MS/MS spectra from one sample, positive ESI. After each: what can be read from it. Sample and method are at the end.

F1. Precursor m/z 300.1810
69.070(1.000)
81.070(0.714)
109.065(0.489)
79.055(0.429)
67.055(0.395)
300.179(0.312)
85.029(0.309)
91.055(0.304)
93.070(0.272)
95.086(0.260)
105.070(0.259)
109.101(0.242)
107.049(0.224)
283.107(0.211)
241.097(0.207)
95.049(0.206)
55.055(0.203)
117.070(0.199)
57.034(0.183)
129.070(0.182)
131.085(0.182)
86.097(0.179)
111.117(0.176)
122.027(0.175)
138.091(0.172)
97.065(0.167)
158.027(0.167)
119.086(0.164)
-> Composition C15H26NO5+; not identified further. Estimated probability 0.92. Observed at 2.5 min.

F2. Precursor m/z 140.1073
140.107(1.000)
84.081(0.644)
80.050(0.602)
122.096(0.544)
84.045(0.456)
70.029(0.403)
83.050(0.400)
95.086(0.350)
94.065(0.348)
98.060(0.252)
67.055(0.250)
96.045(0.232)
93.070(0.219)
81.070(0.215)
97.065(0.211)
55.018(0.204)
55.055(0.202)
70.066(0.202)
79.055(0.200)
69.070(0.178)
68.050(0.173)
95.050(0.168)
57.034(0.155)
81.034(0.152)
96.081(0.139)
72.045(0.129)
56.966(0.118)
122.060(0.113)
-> Fragment formulas: 84.081 C5H10N+, 80.050 C5H6N+. Composition C8H14NO+; not identified further. Estimated probability 0.98. Observed at 2.3 min.

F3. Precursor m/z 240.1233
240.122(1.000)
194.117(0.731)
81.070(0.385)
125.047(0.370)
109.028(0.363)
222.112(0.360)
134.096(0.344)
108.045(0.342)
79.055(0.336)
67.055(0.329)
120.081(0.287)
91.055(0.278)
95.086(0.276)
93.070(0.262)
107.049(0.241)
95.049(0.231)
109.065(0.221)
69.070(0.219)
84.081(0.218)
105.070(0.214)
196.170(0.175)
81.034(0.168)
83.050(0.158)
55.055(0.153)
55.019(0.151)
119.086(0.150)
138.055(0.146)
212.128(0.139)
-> Fragments: 194.117 C11H16NO2+, 109.028 C6H5O2+, 81.070 C6H9+. Best ion formula, uncertain: C12H18NO4+. Estimated probability 0.80. Observed at 2.4 min.

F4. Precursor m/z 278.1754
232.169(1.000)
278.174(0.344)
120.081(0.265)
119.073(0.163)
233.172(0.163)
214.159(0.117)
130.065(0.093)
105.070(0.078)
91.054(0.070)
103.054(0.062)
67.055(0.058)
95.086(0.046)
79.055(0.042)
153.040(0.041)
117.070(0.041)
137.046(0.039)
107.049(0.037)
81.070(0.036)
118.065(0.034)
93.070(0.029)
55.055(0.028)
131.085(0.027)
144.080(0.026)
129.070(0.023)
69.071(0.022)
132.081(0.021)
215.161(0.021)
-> Assigned ions: 232.169 C15H22NO+, 214.159 C15H20N+, 130.065 C9H8N+, 120.081 C8H10N+, 105.070 C8H9+, 91.054 C7H7+. Ion C16H24NO3+, likely [M+H]+ of C16H23NO3; structure open. Likely class: Carboxylic acids and derivatives. Estimated probability 0.96. Observed at 2.5 min.
Ranked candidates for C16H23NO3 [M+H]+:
- CCCCCC(=O)CNC(Cc1ccccc1)C(=O)O (in silico) 18%
- other 82%

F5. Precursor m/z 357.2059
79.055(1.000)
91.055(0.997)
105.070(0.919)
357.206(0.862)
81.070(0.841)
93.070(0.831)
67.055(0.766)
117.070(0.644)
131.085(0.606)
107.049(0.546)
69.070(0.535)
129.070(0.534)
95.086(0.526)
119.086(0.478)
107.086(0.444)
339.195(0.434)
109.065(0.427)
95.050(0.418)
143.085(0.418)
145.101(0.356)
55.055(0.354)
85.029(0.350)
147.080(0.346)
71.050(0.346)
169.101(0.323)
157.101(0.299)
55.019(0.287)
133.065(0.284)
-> Assigned ions: 105.070 C8H9+, 91.055 C7H7+, 79.055 C6H7+. Formula only (level 4): ion C22H29O4+; adduct uncertain. Observed at 2.5 min.

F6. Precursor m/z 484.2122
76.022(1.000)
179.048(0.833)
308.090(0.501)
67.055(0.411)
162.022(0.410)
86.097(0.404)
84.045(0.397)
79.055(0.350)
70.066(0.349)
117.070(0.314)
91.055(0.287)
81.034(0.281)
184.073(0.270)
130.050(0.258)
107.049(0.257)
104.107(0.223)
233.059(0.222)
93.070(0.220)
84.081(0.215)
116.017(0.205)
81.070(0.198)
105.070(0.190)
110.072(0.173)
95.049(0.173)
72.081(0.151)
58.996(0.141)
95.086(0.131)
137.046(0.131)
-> Fragments: 308.090 C10H18N3O6S+, 179.048 C5H11N2O3S+, 162.022 C5H8NO3S+, 86.097 C5H12N+, 76.022 C2H6NS+, 67.055 C5H7+. Lipid *NC(CCC(=O)NC(CS)C(=O)NCC(=O)O)C(=O)O with * = one 12:3 acyl chain (C22H33N3O7S, [M+H]+), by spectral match. The chain is known only by its carbons and double bonds. Observed at 2.4 min.

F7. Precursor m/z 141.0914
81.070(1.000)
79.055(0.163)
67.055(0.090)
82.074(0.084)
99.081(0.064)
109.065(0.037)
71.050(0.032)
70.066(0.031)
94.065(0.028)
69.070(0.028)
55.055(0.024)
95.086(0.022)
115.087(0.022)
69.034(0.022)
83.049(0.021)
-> Composition C8H13O2+; not identified further. Estimated probability 1.00. Observed at 2.4 min.

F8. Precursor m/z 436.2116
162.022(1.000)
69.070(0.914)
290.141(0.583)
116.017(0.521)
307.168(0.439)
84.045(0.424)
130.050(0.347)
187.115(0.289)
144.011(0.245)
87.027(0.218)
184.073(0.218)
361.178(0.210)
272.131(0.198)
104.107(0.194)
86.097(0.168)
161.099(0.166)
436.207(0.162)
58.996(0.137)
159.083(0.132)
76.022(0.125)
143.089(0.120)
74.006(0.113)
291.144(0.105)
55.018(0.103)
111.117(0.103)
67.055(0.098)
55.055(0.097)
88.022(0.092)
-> Fragment formulas: 162.022 C5H8NO3S+, 69.070 C5H9+. Ion C18H34N3O7S+, likely [M+H]+ of C18H33N3O7S; structure open. Estimated probability 0.96. Observed at 2.4 min.

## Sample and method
Species: Mus musculus
Mass spectrometer: Q Exactive Plus
Run details: health: acute Chagas disease; time: 17 days after infection; material: liver; strain: C3H/HeJ; treatment: infected, benznidazole; method: C8 column, positive mode, Q Exactive Plus
Data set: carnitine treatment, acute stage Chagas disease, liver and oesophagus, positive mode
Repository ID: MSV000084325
